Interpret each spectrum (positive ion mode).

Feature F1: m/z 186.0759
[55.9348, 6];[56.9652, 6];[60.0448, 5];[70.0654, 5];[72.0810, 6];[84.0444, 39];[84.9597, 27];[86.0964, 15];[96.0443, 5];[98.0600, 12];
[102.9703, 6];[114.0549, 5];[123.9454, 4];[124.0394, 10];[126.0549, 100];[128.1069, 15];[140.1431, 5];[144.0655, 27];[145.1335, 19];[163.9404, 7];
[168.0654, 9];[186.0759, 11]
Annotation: The ion is C8H12NO4+. Estimated probability 1.00. RT 0.7 min.
Peak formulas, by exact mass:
m/z 186.0759 C8H12NO4+ (precursor)
m/z 168.0654 C8H10NO3+ loss of H2O
m/z 144.0655 C6H10NO3+ loss of C2H2O
m/z 126.0549 C6H8NO2+ loss of C2H4O2
m/z 124.0394 C6H6NO2+ loss of C2H6O2
m/z 114.0549 C5H8NO2+ loss of C3H4O2
m/z 98.0600 C5H8NO+ loss of C3H4O3
m/z 96.0443 C5H6NO+ loss of C3H6O3
m/z 86.0964 C5H12N+ loss of C3O4
m/z 84.0444 C4H6NO+ loss of C4H6O3
m/z 72.0810 C4H10N+ loss of C4H2O4
m/z 70.0654 C4H8N+ loss of C4H4O4
m/z 60.0448 C2H6NO+ loss of C6H6O3
Structure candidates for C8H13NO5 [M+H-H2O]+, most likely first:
CC(=O)NC1C2OCC(O2)C(O)C1O (0.17)
not listed (0.83)

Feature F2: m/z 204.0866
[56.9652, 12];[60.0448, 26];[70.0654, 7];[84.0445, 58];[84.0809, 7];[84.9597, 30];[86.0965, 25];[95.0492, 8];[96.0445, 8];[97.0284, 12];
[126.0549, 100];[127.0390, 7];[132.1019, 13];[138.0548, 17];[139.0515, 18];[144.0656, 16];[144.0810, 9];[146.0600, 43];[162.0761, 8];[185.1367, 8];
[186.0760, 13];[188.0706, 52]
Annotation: The ion is C8H14NO5+. Estimated probability 0.99. RT 0.8 min.
Peak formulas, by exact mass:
m/z 186.0760 C8H12NO4+ loss of H2O
m/z 162.0761 C6H12NO4+ loss of C2H2O
m/z 144.0656 C6H10NO3+ loss of C2H4O2
m/z 138.0548 C7H8NO2+ loss of CH6O3
m/z 132.1019 C6H14NO2+ loss of C2O3
m/z 127.0390 C6H7O3+ loss of C2H7NO2
m/z 126.0549 C6H8NO2+ loss of C2H6O3
m/z 97.0284 C5H5O2+ loss of C3H9NO3
m/z 96.0445 C5H6NO+ loss of C3H8O4
m/z 95.0492 C6H7O+ loss of C2H7NO4
m/z 86.0965 C5H12N+ loss of C3H2O5
m/z 84.0809 C5H10N+ loss of C3H4O5
m/z 84.0445 C4H6NO+ loss of C4H8O4
m/z 70.0654 C4H8N+ loss of C4H6O5
m/z 60.0448 C2H6NO+ loss of C6H8O4

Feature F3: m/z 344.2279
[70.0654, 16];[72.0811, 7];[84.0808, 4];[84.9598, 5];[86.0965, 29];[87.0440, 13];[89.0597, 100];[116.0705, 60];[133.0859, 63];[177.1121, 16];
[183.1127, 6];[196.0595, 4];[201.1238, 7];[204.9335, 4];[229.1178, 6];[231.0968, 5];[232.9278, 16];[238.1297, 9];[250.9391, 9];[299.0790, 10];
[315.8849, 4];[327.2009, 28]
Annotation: The ion is C14H34NO8+. Estimated probability 0.94. RT 0.8 min.
Peak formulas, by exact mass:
m/z 327.2009 C14H31O8+ loss of NH3
m/z 177.1121 C8H17O4+ loss of C6H17NO4
m/z 89.0597 C4H9O2+
m/z 87.0440 C4H7O2+

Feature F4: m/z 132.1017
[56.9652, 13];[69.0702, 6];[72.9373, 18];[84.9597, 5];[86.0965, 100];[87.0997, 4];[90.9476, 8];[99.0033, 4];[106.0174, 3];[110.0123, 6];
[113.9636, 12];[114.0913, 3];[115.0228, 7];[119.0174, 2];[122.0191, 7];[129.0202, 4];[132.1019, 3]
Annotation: C6H14NO2+; most likely C6H13NO2 as [M+H]+. No structure assigned. Class: Carboxylic acids and derivatives. Estimated probability 0.95. RT 0.8 min.
Peak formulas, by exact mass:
m/z 132.1019 C6H14NO2+ (precursor)
m/z 86.0965 C5H12N+ loss of CH2O2
m/z 69.0702 C5H9+ loss of CH5NO2
Structure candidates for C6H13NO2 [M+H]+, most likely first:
Leucine, CC(C)CC(N)C(=O)O (0.25)
Isoleucine, CCC(C)C(N)C(=O)O (0.12)
Norleucine, CCCCC(N)C(=O)O (0.05)
not listed (0.58)

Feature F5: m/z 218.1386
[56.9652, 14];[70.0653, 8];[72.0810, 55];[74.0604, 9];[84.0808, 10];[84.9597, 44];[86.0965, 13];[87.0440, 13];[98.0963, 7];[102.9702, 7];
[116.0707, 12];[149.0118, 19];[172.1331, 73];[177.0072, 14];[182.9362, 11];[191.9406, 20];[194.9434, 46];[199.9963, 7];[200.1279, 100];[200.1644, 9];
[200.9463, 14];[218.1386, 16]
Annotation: The ion is C10H20NO4+. Estimated probability 1.00. RT 0.8 min.
Peak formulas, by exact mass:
m/z 218.1386 C10H20NO4+ (precursor)
m/z 200.1279 C10H18NO3+ loss of H2O
m/z 172.1331 C9H18NO2+ loss of CH2O2
m/z 116.0707 C5H10NO2+ loss of C5H10O2
m/z 98.0963 C6H12N+ loss of C4H8O4
m/z 87.0440 C4H7O2+ loss of C6H13NO2
m/z 86.0965 C5H12N+ loss of C5H8O4
m/z 84.0808 C5H10N+ loss of C5H10O4
m/z 74.0604 C3H8NO+ loss of C7H12O3
m/z 72.0810 C4H10N+ loss of C6H10O4
m/z 70.0653 C4H8N+ loss of C6H12O4

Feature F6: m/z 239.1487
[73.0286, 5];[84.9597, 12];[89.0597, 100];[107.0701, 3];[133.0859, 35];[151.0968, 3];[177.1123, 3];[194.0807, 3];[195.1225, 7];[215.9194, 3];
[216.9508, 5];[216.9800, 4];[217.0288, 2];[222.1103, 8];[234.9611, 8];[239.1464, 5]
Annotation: The ion is C10H23O6+. Class: Organooxygen compounds. Estimated probability 1.00. RT 1.0 min.
Peak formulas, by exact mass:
m/z 239.1464 C10H23O6+ (precursor)
m/z 195.1225 C8H19O5+ loss of C2H4O
m/z 89.0597 C4H9O2+ loss of C6H14O4
m/z 73.0286 C3H5O2+ loss of C7H18O4

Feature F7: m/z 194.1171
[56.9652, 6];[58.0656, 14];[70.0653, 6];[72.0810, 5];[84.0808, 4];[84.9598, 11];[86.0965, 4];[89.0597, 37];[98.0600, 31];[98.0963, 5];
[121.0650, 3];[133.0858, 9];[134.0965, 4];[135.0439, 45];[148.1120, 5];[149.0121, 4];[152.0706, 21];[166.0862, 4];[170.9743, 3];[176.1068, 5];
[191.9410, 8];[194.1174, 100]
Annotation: The ion is C11H16NO2+. Estimated probability 0.99. RT 1.1 min.
Peak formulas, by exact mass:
m/z 194.1174 C11H16NO2+ (precursor)
m/z 176.1068 C11H14NO+ loss of H2O
m/z 166.0862 C9H12NO2+ loss of C2H4
m/z 152.0706 C8H10NO2+ loss of C3H6
m/z 148.1120 C10H14N+ loss of CH2O2
m/z 135.0439 C8H7O2+ loss of C3H9N
m/z 134.0965 C9H12N+ loss of C2H4O2
m/z 121.0650 C8H9O+ loss of C3H7NO
m/z 98.0963 C6H12N+ loss of C5H4O2
m/z 98.0600 C5H8NO+ loss of C6H8O
m/z 86.0965 C5H12N+ loss of C6H4O2
m/z 84.0808 C5H10N+ loss of C6H6O2
m/z 72.0810 C4H10N+ loss of C7H6O2
m/z 70.0653 C4H8N+ loss of C7H8O2
m/z 58.0656 C3H8N+ loss of C8H8O2
Structure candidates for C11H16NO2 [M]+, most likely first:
C[N+](C)(C)CC(=O)c1ccc(O)cc1 (in silico) (0.06)
(4-carboxyphenyl)methyl-trimethylazanium, C[N+](C)(C)Cc1ccc(C(=O)O)cc1 (0.04)
not listed (0.90)

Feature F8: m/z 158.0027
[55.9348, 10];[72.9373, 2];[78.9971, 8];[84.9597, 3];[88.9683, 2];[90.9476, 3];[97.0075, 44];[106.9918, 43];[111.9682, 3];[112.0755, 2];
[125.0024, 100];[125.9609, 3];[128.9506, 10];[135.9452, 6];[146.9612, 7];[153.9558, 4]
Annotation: Unassigned. RT 1.1 min.

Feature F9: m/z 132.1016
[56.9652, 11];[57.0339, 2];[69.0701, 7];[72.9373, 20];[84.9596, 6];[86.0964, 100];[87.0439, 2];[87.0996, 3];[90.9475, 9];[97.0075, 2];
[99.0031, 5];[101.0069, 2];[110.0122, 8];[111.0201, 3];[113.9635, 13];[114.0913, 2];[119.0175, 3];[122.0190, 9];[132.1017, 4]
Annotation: C6H14NO2+; most likely C6H13NO2 as [M+H]+. No structure assigned. Class: Carboxylic acids and derivatives. Estimated probability 0.97. RT 1.4 min.
Peak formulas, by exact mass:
m/z 132.1017 C6H14NO2+ (precursor)
m/z 86.0964 C5H12N+ loss of CH2O2
m/z 69.0701 C5H9+ loss of CH5NO2
Structure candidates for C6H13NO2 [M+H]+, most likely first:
Leucine, CC(C)CC(N)C(=O)O (0.25)
Isoleucine, CCC(C)C(N)C(=O)O (0.12)
Norleucine, CCCCC(N)C(=O)O (0.05)
not listed (0.58)

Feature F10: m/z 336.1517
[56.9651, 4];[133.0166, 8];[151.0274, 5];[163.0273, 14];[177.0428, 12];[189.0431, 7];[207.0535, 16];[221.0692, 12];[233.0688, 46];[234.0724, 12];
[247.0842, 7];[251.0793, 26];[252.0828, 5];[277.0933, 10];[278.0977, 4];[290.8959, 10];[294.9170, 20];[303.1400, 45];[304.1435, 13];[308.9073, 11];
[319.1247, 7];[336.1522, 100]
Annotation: Unknown. RT 1.5 min.

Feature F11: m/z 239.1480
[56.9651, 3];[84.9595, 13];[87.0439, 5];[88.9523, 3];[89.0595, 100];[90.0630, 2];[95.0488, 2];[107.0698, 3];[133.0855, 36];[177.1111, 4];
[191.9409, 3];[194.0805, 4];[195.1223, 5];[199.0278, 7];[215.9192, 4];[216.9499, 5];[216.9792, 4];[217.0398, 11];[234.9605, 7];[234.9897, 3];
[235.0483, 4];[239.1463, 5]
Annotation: The ion is C10H23O6+. Class: Organooxygen compounds. Possibly formed in the source. Estimated probability 1.00. RT 1.5 min.
Peak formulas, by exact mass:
m/z 239.1463 C10H23O6+ (precursor)
m/z 195.1223 C8H19O5+ loss of C2H4O
m/z 89.0595 C4H9O2+ loss of C6H14O4
m/z 87.0439 C4H7O2+ loss of C6H16O4

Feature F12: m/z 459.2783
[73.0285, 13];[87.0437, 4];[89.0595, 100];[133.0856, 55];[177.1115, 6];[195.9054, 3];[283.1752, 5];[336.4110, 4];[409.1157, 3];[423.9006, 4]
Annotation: C20H42O11, seen as [M+H]+; assigned to decaethylene glycol, OCCOCCOCCOCCOCCOCCOCCOCCOCCOCCO. Class: Organooxygen compounds. Estimated probability 0.91. RT 1.6 min.
Peak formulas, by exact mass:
m/z 283.1752 C12H27O7+ (piece *OCCOCCOCCOCCOCCOCCO)
m/z 177.1115 C8H17O4+ (piece *CCOCCOCCOCCO)
m/z 89.0595 C4H9O2+ (piece *CCOCCO)
m/z 73.0285 C3H5O2+
Structure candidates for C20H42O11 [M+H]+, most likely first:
decaethylene glycol, OCCOCCOCCOCCOCCOCCOCCOCCOCCOCCO (0.91)
not listed (0.09)

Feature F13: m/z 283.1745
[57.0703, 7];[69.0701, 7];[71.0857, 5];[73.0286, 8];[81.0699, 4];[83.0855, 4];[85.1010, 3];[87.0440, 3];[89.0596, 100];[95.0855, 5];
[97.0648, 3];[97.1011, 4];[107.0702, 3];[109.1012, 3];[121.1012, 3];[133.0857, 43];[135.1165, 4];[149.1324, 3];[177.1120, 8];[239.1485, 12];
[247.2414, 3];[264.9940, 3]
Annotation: Tentative: Hexaethylene glycol (C12H26O7, [M+H]+), OCCOCCOCCOCCOCCOCCO, or a close isomer. Compound class: Organic oxygen compounds > Organooxygen compounds. RT 1.6 min.
Peak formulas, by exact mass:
m/z 239.1485 C10H23O6+ loss of C2H4O
m/z 177.1120 C8H17O4+ loss of C4H10O3
m/z 89.0596 C4H9O2+ loss of C8H18O5
m/z 87.0440 C4H7O2+ loss of C8H20O5

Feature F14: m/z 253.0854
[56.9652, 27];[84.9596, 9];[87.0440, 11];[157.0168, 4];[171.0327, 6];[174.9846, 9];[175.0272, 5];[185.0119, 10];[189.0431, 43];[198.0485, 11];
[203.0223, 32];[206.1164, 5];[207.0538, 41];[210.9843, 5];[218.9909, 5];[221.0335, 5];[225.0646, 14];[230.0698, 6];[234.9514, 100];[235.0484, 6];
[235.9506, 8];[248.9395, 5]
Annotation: No confident match or formula. RT 1.6 min.

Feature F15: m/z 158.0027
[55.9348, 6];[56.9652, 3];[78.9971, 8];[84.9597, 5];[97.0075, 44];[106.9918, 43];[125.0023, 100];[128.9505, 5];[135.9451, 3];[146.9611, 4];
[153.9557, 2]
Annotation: No confident match or formula. RT 1.6 min.

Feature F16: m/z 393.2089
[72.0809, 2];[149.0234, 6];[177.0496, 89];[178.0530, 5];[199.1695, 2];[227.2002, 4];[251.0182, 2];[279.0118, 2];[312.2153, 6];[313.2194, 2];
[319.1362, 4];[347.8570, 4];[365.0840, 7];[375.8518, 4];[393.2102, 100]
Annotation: Unknown. RT 1.7 min.

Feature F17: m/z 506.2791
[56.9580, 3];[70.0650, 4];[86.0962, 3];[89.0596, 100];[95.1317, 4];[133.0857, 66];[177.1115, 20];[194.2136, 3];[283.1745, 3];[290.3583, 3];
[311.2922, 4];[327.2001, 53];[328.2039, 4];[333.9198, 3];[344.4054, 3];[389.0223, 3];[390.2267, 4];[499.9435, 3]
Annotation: C20H44NO13+; most likely C20H40O13 as [M+NH4]+. No structure assigned. Class: Organooxygen compounds. Estimated probability 0.95. RT 1.8 min.
Peak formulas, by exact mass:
m/z 327.2001 C14H31O8+ loss of C6H13NO5
m/z 177.1115 C8H17O4+
m/z 89.0596 C4H9O2+
Structure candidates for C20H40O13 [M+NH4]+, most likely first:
OCCOCCOCCOCCOCCOCCOCCOC1OC(CO)C(O)C(O)C1O (in silico) (0.20)
not listed (0.80)

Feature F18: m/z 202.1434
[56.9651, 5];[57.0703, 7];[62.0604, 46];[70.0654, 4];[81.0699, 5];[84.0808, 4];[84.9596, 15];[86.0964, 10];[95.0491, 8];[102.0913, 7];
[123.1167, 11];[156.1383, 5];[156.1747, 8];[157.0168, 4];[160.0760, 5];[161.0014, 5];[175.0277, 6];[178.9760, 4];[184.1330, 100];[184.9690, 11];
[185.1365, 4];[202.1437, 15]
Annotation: Best ion formula, uncertain: C10H20NO3+. Estimated probability 0.88. RT 1.8 min.
Peak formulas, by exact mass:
m/z 202.1437 C10H20NO3+ (precursor)
m/z 184.1330 C10H18NO2+ loss of H2O
m/z 156.1383 C9H18NO+ loss of CH2O2
m/z 123.1167 C9H15+ loss of CH5NO3
m/z 102.0913 C5H12NO+ loss of C5H8O2
m/z 95.0491 C6H7O+ loss of C4H13NO2
m/z 86.0964 C5H12N+ loss of C5H8O3
m/z 84.0808 C5H10N+ loss of C5H10O3
m/z 81.0699 C6H9+ loss of C4H11NO3
m/z 62.0604 C2H8NO+ loss of C8H12O2
m/z 57.0703 C4H9+ loss of C6H11NO3

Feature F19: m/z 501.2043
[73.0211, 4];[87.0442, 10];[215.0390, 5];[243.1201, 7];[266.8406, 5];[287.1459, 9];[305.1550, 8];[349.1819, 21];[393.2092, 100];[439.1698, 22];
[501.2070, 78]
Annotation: Unassigned. RT 1.9 min.

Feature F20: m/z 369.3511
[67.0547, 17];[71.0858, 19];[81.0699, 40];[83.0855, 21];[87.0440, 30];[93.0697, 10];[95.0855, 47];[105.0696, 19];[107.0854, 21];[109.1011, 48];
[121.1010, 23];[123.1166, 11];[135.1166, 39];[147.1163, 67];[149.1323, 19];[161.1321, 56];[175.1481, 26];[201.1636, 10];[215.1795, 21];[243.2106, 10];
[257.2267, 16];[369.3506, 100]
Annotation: The ion is C27H45+. Class: Steroids and steroid derivatives. Estimated probability 1.00. RT 1.9 min.
Peak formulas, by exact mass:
m/z 369.3506 C27H45+ (precursor)
m/z 257.2267 C19H29+ loss of C8H16
m/z 243.2106 C18H27+ loss of C9H18
m/z 215.1795 C16H23+ loss of C11H22
m/z 201.1636 C15H21+ loss of C12H24
m/z 175.1481 C13H19+ loss of C14H26
m/z 161.1321 C12H17+
m/z 149.1323 C11H17+
m/z 147.1163 C11H15+
m/z 135.1166 C10H15+
m/z 123.1166 C9H15+
m/z 121.1010 C9H13+
m/z 109.1011 C8H13+
m/z 107.0854 C8H11+
m/z 105.0696 C8H9+
m/z 95.0855 C7H11+
m/z 93.0697 C7H9+
m/z 83.0855 C6H11+
m/z 81.0699 C6H9+
m/z 71.0858 C5H11+
m/z 67.0547 C5H7+

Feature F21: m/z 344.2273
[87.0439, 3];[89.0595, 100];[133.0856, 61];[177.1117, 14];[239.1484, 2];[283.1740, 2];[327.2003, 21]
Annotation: C14H30O8, seen as [M+NH4]+; assigned to heptaethylene glycol, OCCOCCOCCOCCOCCOCCOCCO. Class: Organooxygen compounds. Estimated probability 0.96. RT 1.9 min.
Peak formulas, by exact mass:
m/z 327.2003 C14H31O8+ loss of NH3
m/z 177.1117 C8H17O4+ (piece *CCOCCOCCOCCO)
m/z 89.0595 C4H9O2+ (piece *CCOCCO)
Structure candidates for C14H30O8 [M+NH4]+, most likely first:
heptaethylene glycol, OCCOCCOCCOCCOCCOCCOCCO (0.96)
not listed (0.04)

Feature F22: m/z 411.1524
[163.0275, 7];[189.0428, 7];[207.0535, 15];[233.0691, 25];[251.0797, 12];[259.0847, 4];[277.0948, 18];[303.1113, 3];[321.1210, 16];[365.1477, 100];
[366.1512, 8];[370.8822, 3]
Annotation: No confident match or formula. RT 2.0 min.

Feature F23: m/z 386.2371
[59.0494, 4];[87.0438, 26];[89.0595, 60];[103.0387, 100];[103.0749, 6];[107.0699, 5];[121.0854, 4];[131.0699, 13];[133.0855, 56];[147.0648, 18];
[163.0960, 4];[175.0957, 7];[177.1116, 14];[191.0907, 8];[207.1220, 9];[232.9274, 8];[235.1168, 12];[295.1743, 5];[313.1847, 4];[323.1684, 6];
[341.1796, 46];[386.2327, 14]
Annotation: C16H36NO9+; most likely C16H32O9 as [M+NH4]+. No structure assigned. Estimated probability 0.97. RT 2.0 min.
Peak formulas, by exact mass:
m/z 341.1796 C14H29O9+ loss of C2H7N
m/z 323.1684 C14H27O8+ loss of C2H9NO
m/z 313.1847 C13H29O8+ loss of C3H7NO
m/z 295.1743 C13H27O7+ loss of C3H9NO2
m/z 207.1220 C9H19O5+ loss of C7H17NO4
m/z 191.0907 C8H15O5+ loss of C8H21NO4
m/z 177.1116 C8H17O4+
m/z 175.0957 C8H15O4+
m/z 163.0960 C7H15O4+
m/z 147.0648 C6H11O4+
m/z 131.0699 C6H11O3+
m/z 121.0854 C5H13O3+
m/z 107.0699 C4H11O3+
m/z 103.0749 C5H11O2+
m/z 103.0387 C4H7O3+
m/z 89.0595 C4H9O2+
m/z 87.0438 C4H7O2+
m/z 59.0494 C3H7O+
Structure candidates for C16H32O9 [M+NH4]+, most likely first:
CCOC(=O)COCCOCCOCCOCCOCCOCCO (0.14)
not listed (0.86)

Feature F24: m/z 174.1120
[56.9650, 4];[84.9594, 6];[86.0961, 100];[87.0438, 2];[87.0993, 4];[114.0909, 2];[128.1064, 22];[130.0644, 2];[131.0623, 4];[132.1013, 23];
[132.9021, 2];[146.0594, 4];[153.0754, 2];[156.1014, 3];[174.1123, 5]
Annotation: C8H16NO3+; most likely C8H15NO3 as [M+H]+. No structure assigned. Class: Carboxylic acids and derivatives. Estimated probability 0.96. RT 2.1 min.
Peak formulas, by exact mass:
m/z 174.1123 C8H16NO3+ (precursor)
m/z 132.1013 C6H14NO2+ loss of C2H2O
m/z 128.1064 C7H14NO+ loss of CH2O2
m/z 86.0961 C5H12N+ loss of C3H4O3
Structure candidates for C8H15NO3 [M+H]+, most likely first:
N-acetyl-l-leucine, CC(=O)NC(CC(C)C)C(=O)O (0.15)
N-Acetyl-allo-isoleucine, CCC(C)C(NC(C)=O)C(=O)O (0.09)
N-acetyl-d-norleucine, CCCCC(NC(C)=O)C(=O)O (0.08)
not listed (0.68)

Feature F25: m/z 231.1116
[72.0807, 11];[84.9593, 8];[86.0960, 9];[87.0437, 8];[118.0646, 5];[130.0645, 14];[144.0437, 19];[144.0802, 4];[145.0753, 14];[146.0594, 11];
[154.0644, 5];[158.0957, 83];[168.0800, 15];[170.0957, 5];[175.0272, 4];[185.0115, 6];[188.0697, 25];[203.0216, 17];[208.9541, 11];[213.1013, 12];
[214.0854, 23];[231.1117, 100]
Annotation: C13H14N2O2, [M+H]+: Tetrahydroharman-3-carboxylic acid or an isomer (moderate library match). CC1NC(C(=O)O)Cc2c1[nH]c1ccccc21. (Harmala alkaloids). RT 2.2 min.
Peak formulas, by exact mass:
m/z 231.1117 C13H15N2O2+ (precursor)
m/z 214.0854 C13H12NO2+ loss of NH3
m/z 188.0697 C11H10NO2+ loss of C2H5N
m/z 170.0957 C12H12N+ loss of CH3NO2
m/z 168.0800 C12H10N+ loss of CH5NO2
m/z 158.0957 C11H12N+ loss of C2H3NO2
m/z 154.0644 C11H8N+ loss of C2H7NO2
m/z 146.0594 C9H8NO+ loss of C4H7NO
m/z 144.0802 C10H10N+ loss of C3H5NO2
m/z 130.0645 C9H8N+ loss of C4H7NO2
m/z 118.0646 C8H8N+ loss of C5H7NO2

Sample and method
Source: Homo sapiens
Instrument: Q Exactive
Study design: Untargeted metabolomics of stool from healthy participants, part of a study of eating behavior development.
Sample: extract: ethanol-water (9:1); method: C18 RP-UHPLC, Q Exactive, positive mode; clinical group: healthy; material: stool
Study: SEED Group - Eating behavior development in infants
Keywords: Metabolomics
Repository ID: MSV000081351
